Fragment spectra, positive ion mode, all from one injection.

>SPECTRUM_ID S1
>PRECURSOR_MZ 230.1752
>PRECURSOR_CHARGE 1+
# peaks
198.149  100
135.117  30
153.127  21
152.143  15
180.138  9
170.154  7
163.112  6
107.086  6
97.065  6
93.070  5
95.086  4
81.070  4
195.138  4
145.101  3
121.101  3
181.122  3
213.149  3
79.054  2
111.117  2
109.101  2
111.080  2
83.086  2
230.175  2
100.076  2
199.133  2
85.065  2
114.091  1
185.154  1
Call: C12H24NO3+; most likely C12H23NO3 as [M+H]+. No structure assigned. Class: Fatty Acyls. Eluted at 452 s.

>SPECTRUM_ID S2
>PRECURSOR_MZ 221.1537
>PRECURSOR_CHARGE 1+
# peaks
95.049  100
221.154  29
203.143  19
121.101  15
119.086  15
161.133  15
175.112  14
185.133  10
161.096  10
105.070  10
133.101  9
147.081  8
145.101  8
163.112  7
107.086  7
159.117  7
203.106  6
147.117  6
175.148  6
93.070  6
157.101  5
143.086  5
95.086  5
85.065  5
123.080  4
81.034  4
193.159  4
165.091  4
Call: Ion formula C14H21O2+; adduct and structure open. Eluted at 452 s.

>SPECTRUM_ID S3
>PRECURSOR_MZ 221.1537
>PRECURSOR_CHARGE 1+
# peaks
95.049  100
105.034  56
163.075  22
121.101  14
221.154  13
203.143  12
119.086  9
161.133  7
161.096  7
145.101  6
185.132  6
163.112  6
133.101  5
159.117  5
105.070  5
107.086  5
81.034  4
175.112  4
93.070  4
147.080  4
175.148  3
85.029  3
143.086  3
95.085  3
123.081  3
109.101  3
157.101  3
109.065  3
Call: Ion formula C14H21O2+; adduct and structure open. Eluted at 459 s.

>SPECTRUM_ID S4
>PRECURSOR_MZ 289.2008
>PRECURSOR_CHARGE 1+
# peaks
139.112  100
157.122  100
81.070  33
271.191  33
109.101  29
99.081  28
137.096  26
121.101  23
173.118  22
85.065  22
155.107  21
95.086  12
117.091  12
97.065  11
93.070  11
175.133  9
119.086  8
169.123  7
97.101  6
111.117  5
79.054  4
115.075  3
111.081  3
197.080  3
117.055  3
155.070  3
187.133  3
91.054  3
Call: Ion formula C15H29O5+; adduct and structure open. Eluted at 460 s.

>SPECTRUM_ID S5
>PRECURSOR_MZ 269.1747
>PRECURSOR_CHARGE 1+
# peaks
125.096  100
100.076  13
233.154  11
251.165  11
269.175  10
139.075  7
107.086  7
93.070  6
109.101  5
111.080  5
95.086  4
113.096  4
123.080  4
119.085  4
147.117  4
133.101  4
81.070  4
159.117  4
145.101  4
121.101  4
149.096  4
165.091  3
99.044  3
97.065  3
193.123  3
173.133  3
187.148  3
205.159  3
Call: Ion formula C15H25O4+; adduct and structure open. Eluted at 462 s.

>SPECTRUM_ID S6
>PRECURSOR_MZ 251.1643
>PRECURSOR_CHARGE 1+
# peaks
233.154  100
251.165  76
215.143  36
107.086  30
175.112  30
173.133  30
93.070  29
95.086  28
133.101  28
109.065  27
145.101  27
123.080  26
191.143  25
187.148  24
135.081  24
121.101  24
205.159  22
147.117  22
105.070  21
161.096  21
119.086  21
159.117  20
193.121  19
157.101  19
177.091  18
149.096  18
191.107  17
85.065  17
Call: C15H23O3+; most likely C15H22O3 as [M+H]+. No structure assigned. Eluted at 464 s.

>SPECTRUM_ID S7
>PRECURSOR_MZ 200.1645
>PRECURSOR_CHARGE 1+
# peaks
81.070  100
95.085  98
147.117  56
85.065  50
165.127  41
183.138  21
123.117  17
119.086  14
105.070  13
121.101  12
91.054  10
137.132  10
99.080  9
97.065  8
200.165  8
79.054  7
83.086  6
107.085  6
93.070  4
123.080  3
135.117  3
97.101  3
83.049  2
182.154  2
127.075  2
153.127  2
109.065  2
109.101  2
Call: Ion formula C11H22NO2+; adduct and structure open. Eluted at 465 s.

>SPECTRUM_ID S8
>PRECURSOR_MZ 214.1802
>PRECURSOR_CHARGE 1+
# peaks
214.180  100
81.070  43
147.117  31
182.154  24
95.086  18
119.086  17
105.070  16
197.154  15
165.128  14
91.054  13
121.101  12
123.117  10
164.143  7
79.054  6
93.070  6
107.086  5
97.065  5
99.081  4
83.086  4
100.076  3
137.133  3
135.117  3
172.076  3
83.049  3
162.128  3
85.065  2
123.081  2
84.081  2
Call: Ion formula C12H24NO2+; adduct and structure open. Eluted at 465 s.

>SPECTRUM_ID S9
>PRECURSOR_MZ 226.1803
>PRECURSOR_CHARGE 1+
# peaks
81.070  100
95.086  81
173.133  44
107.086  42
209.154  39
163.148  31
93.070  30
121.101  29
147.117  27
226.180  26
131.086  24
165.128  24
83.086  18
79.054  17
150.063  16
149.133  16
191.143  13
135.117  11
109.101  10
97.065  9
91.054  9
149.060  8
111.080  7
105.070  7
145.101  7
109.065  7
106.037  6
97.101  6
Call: Ion formula C13H24NO2+; adduct and structure open. Eluted at 467 s.

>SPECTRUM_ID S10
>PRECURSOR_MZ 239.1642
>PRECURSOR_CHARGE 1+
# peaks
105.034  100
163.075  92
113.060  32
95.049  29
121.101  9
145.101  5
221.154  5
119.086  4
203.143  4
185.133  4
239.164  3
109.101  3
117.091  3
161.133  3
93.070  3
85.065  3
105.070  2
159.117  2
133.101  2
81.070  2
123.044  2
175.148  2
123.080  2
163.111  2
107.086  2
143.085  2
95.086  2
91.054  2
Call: Ion formula C14H23O3+; adduct and structure open. Eluted at 467 s.

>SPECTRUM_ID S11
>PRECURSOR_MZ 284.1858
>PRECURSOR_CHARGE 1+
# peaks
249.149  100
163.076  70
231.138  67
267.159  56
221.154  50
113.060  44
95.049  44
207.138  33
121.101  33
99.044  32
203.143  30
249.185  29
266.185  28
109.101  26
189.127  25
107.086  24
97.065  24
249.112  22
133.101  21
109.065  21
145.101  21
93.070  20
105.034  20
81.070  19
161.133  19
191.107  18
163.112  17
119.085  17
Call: C15H26NO4+; most likely C15H22O4 as [M+NH4]+. No structure assigned. Eluted at 467 s.

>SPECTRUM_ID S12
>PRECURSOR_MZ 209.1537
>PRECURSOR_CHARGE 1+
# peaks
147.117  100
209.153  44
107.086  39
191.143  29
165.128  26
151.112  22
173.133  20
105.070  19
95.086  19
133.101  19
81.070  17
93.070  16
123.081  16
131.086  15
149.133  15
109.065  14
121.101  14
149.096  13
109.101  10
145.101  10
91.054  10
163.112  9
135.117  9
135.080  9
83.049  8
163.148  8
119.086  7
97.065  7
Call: Ion formula C13H21O2+; adduct and structure open. May be an in-source fragment of S9. Eluted at 467 s.

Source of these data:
Source given for the study: environmental samples
Instrument: Q Exactive
Study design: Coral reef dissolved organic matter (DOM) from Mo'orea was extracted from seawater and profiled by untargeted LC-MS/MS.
Material: seawater DOM (PPL extract)
Method: Q Exactive LC-MS/MS, PPL extract
Setting: coral reef, Mo'orea
Data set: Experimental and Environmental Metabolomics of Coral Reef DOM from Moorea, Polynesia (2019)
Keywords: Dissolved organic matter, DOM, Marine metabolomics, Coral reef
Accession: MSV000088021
